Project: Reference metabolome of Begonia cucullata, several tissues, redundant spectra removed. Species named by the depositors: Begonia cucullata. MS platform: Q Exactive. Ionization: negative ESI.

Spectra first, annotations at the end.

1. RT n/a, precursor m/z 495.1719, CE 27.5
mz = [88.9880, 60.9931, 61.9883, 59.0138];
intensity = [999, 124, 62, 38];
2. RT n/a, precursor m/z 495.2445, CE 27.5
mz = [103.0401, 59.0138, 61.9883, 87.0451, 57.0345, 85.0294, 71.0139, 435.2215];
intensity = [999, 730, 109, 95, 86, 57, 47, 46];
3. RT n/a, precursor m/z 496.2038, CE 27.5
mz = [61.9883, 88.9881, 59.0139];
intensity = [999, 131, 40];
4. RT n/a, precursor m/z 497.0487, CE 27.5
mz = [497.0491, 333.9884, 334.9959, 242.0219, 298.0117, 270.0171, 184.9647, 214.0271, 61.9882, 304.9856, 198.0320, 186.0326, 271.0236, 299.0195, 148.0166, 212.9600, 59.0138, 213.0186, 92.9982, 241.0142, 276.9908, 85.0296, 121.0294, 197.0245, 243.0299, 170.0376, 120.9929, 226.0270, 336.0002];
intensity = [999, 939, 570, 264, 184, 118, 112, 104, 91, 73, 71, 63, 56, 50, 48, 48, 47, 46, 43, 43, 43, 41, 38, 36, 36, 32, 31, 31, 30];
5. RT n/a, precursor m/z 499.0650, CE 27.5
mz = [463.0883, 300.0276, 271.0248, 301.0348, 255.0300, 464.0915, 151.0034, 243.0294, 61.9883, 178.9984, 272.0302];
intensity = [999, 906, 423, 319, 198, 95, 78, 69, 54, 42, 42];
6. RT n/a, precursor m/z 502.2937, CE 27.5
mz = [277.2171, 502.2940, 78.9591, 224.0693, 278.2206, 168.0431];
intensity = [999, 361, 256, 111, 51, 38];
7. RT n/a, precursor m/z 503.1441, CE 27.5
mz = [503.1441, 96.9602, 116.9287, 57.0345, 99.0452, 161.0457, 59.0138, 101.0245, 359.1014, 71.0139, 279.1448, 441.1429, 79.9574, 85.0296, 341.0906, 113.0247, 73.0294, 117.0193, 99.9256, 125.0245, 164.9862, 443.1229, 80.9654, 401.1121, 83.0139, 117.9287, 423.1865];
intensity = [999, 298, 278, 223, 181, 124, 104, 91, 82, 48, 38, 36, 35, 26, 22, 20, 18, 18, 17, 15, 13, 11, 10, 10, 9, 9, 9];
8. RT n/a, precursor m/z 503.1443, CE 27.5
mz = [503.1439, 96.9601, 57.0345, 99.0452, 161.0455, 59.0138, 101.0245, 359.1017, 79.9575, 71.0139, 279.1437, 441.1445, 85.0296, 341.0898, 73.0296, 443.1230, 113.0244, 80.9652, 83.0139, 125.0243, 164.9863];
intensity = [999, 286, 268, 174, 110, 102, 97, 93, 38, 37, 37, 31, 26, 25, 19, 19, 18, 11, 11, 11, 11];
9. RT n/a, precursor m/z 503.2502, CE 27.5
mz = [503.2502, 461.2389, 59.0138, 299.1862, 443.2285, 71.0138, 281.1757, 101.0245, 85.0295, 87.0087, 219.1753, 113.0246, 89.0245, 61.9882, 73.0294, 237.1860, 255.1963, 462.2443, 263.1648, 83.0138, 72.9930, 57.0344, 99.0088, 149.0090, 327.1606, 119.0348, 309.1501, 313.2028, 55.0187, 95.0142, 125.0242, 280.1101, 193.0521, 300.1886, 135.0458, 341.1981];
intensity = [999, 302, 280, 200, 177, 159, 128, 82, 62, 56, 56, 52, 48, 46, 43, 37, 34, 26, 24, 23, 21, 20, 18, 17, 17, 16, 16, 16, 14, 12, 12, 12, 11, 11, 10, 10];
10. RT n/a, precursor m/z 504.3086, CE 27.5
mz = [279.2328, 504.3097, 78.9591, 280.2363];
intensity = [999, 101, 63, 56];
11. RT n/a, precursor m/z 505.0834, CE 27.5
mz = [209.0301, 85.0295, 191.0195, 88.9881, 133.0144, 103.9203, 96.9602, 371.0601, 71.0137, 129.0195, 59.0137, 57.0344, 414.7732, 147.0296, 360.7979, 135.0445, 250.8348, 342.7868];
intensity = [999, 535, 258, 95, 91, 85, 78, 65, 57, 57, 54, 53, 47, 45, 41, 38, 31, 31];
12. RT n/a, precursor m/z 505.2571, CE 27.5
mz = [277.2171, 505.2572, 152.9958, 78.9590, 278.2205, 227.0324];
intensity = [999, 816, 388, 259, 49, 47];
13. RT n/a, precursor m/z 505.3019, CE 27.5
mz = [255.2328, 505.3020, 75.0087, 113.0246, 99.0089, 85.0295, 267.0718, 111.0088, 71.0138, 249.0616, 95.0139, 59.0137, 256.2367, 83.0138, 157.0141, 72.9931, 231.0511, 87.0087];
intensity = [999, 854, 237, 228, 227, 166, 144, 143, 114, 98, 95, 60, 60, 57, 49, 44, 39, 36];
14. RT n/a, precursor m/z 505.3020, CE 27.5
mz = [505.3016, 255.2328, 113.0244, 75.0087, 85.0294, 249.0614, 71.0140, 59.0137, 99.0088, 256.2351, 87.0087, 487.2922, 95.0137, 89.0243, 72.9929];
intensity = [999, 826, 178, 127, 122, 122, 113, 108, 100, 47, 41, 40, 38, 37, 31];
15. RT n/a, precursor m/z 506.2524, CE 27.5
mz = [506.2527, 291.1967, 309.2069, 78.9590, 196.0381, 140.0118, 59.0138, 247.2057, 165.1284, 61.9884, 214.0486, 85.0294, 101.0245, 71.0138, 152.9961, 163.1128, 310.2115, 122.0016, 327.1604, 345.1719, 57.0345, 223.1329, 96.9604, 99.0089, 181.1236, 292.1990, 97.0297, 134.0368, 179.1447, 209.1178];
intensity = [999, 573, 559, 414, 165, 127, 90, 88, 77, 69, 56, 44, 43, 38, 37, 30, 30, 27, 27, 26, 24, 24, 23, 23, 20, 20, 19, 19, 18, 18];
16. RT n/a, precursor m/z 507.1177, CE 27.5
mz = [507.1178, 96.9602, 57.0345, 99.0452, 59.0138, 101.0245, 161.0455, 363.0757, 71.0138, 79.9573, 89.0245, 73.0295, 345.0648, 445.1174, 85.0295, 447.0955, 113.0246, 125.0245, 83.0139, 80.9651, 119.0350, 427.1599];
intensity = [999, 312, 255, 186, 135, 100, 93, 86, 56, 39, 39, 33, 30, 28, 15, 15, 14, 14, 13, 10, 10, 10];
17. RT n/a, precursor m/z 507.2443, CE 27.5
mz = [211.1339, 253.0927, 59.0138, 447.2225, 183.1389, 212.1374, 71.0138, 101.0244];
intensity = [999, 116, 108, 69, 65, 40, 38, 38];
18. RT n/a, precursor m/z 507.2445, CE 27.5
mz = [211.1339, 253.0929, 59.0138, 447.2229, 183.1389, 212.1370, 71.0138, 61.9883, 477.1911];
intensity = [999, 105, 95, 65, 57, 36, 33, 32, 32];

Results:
1 (495.1719): Tentative composition C20H31O14-.
Annotated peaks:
- 60.9931 CHO3-
- 88.9880 C2HO4-
2 (495.2445): The ion is C22H39O12-.
Annotated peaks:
- 57.0345 C3H5O-
- 59.0138 C2H3O2-
- 71.0139 C3H3O2-
- 85.0294 C4H5O2-
- 87.0451 C4H7O2-
- 103.0401 C4H7O3-
3 (496.2038): Formula only (level 4): ion C20H34NO13-; adduct uncertain.
Annotated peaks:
- 59.0139 C2H3O2-
- 88.9881 C2HO4-
4 (497.0487): C21H18ClO12-; most likely C21H19ClO12 as [M-H]-. No structure assigned. Class: Flavonoids.
Annotated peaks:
- 59.0138 C2H3O2-
- 85.0296 C4H5O2-
- 121.0294 C7H5O2-
- 213.0186 C6H10ClO6-
- 276.9908 C13H6ClO5-
- 333.9884 C15H7ClO7-•
- 497.0491 C21H18ClO12- (precursor)
Candidates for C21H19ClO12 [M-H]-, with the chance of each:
- O=c1c(OC2OC(CO)C(O)C(O)C2O)c(-c2ccc(O)c(O)c2)oc2c(Cl)c(O)cc(O)c12 (in silico) 9%
- O=c1c(OC2OC(CO)C(O)C(O)C2O)c(-c2ccc(O)c(O)c2)oc2cc(O)c(Cl)c(O)c12 (in silico) 4%
- other 87%
5 (499.0650): Neutral formula C21H20O12 ([M+Cl]-); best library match Hyperoside, SMILES O=c1c(OC2OC(CO)C(O)C(O)C2O)c(-c2ccc(O)c(O)c2)oc2cc(O)cc(O)c12. Regioisomers cannot be ruled out by MS2.
Annotated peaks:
- 300.0276 C15H8O7-•
- 301.0348 C9H14ClO9-
- 463.0883 C21H19O12- (loss of HCl)
6 (502.2937): C25H45NO7P-; most likely C25H46NO7P as [M-H]-. No structure assigned. Class: Glycerophospholipids.
Annotated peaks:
- 78.9591 O3P-
- 224.0693 C7H15NO5P-
- 277.2171 C18H29O2-
- 502.2940 C25H45NO7P- (precursor)
Candidates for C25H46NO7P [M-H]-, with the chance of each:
- CCC=CCC=CCC=CCCCCCCCC(=O)OCC(O)COP(=O)(O)OCCN(C)C 43%
- other 57%
7 (503.1441): C18H31O14S-; most likely C18H32O14S as [M-H]-. No structure assigned.
Annotated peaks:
- 57.0345 C3H5O-
- 59.0138 C2H3O2-
- 71.0139 C3H3O2-
- 73.0294 C3H5O2-
- 85.0296 C4H5O2-
- 96.9602 HO4S-
- 99.0452 C5H7O2-
- 101.0245 C4H5O3-
- 113.0247 C5H5O3-
- 117.0193 C4H5O4-
- 125.0245 C6H5O3-
- 161.0457 C6H9O5-
- 164.9862 C4H5O5S-
- 279.1448 C12H23O7-
- 359.1014 C12H23O10S-
- 503.1441 C18H31O14S- (precursor)
8 (503.1443): C18H31O14S-; most likely C18H32O14S as [M-H]-. No structure assigned.
Annotated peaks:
- 57.0345 C3H5O-
- 59.0138 C2H3O2-
- 71.0139 C3H3O2-
- 73.0296 C3H5O2-
- 85.0296 C4H5O2-
- 96.9601 HO4S-
- 99.0452 C5H7O2-
- 101.0245 C4H5O3-
- 113.0244 C5H5O3-
- 161.0455 C6H9O5-
- 279.1437 C16H23O2S-
- 359.1017 C12H23O10S-
- 441.1445 C17H29O11S- (loss of CH2O3)
- 443.1230 C16H27O12S- (loss of C2H4O2)
- 503.1439 C18H31O14S- (precursor)
9 (503.2502): Tentative composition C24H39O11-.
Annotated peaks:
- 55.0187 C3H3O-
- 57.0344 C3H5O-
- 59.0138 C2H3O2-
- 71.0138 C3H3O2-
- 72.9930 C2HO3-
- 73.0294 C3H5O2-
- 83.0138 C4H3O2-
- 85.0295 C4H5O2-
- 87.0087 C3H3O3-
- 89.0245 C3H5O3-
- 99.0088 C4H3O3-
- 101.0245 C4H5O3-
- 113.0246 C5H5O3-
- 119.0348 C4H7O4-
- 149.0090 C4H5O6-
- 219.1753 C15H23O-
- 237.1860 C15H25O2-
- 255.1963 C15H27O3-
- 281.1757 C16H25O4-
- 299.1862 C16H27O5-
- 313.2028 C17H29O5-
- 443.2285 C22H35O9- (loss of C2H4O2)
- 461.2389 C22H37O10- (loss of C2H2O)
- 503.2502 C24H39O11- (precursor)
10 (504.3086): C25H47NO7P-; most likely C25H48NO7P as [M-H]-. No structure assigned. Class: Glycerophospholipids.
Annotated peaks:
- 78.9591 O3P-
- 279.2328 C18H31O2-
- 504.3097 C25H47NO7P- (precursor)
Candidates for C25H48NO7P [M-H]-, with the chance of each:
- CCCCCC=CCC=CCCCCCCCC(=O)OCC(O)COP(=O)(O)OCCN(C)C (in silico) 13%
- CCCCCC=CCC=CCCCCCCCC(=O)OC(CO)COP(=O)(O)OCCN(C)C 13%
- other 74%
11 (505.0834): C19H21O16-; most likely C19H22O16 as [M-H]-. No structure assigned.
Annotated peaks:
- 57.0344 C3H5O-
- 59.0137 C2H3O2-
- 71.0137 C3H3O2-
- 85.0295 C4H5O2-
- 88.9881 C2HO4-
- 129.0195 C5H5O4-
- 133.0144 C4H5O5-
- 147.0296 C5H7O5-
- 191.0195 C6H7O7-
- 209.0301 C6H9O8-
12 (505.2571): lysophosphatidylglycerol; LPG 18:3; C24H43O9P; [M-H]-. Double-bond position and branching are not determined.
Annotated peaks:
- 78.9590 O3P-
- 152.9958 C3H6O5P-
- 227.0324 C6H12O7P-
- 277.2171 C18H29O2-
- 505.2572 C24H42O9P- (precursor)
13 (505.3019): C25H45O10-; most likely C25H46O10 as [M-H]-. No structure assigned.
Annotated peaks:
- 59.0137 C2H3O2-
- 71.0138 C3H3O2-
- 72.9931 C2HO3-
- 75.0087 C2H3O3-
- 83.0138 C4H3O2-
- 85.0295 C4H5O2-
- 95.0139 C5H3O2-
- 99.0089 C4H3O3-
- 111.0088 C5H3O3-
- 113.0246 C5H5O3-
- 157.0141 C6H5O5-
- 249.0616 C9H13O8-
- 255.2328 C16H31O2-
- 505.3020 C25H45O10- (precursor)
Candidates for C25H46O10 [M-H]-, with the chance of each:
- CCCCCCCCCCCCCCCC(=O)OCC(O)COC1OC(C(=O)O)C(O)C(O)C1O (in silico) 9%
- CCCCCCCCCCCCCCCC(=O)OCC(CO)OC1OC(C(=O)O)C(O)C(O)C1O (in silico) 5%
- other 86%
14 (505.3020): C25H45O10-; most likely C25H46O10 as [M-H]-. No structure assigned.
Annotated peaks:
- 59.0137 C2H3O2-
- 71.0140 C3H3O2-
- 75.0087 C2H3O3-
- 85.0294 C4H5O2-
- 87.0087 C3H3O3-
- 89.0243 C3H5O3-
- 95.0137 C5H3O2-
- 99.0088 C4H3O3-
- 113.0244 C5H5O3-
- 249.0614 C9H13O8-
- 255.2328 C16H31O2-
- 487.2922 C25H43O9- (loss of H2O)
- 505.3016 C25H45O10- (precursor)
Candidates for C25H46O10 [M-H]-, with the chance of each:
- CCCCCCCCCCCCCCCC(=O)OCC(O)COC1OC(C(=O)O)C(O)C(O)C1O (in silico) 9%
- CCCCCCCCCCCCCCCC(=O)OCC(CO)OC1OC(C(=O)O)C(O)C(O)C1O (in silico) 5%
- other 86%
15 (506.2524): The ion is C23H41NO9P-. Class: Glycerophospholipids.
Annotated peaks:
- 57.0345 C3H5O-
- 59.0138 C2H3O2-
- 71.0138 C3H3O2-
- 78.9590 O3P-
- 85.0294 C4H5O2-
- 99.0089 C4H3O3-
- 101.0245 C4H5O3-
- 122.0016 C2H5NO3P-
- 140.0118 C2H7NO4P-
- 152.9961 C3H6O5P-
- 163.1128 C11H15O-
- 165.1284 C11H17O-
- 196.0381 C5H11NO5P-
- 214.0486 C5H13NO6P-
- 291.1967 C18H27O3-
- 309.2069 C18H29O4-
- 327.1604 C20H23O4-
- 345.1719 C20H25O5-
- 506.2527 C23H41NO9P- (precursor)
16 (507.1177): The ion is C20H27O13S-.
Annotated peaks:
- 57.0345 C3H5O-
- 59.0138 C2H3O2-
- 71.0138 C3H3O2-
- 73.0295 C3H5O2-
- 83.0139 C4H3O2-
- 85.0295 C4H5O2-
- 89.0245 C3H5O3-
- 96.9602 HO4S-
- 99.0452 C5H7O2-
- 101.0245 C4H5O3-
- 113.0246 C5H5O3-
- 125.0245 C6H5O3-
- 161.0455 C6H9O5-
- 345.0648 C14H17O8S-
- 363.0757 C14H19O9S-
- 445.1174 C19H25O10S- (loss of CH2O3)
- 507.1178 C20H27O13S- (precursor)
17 (507.2443): The ion is C23H39O12-.
Annotated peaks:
- 59.0138 C2H3O2-
- 183.1389 C11H19O2-
- 211.1339 C12H19O3-
- 253.0927 C9H17O8-
18 (507.2445): The ion is C23H39O12-.
Annotated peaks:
- 59.0138 C2H3O2-
- 183.1389 C11H19O2-
- 211.1339 C12H19O3-
- 253.0929 C9H17O8-
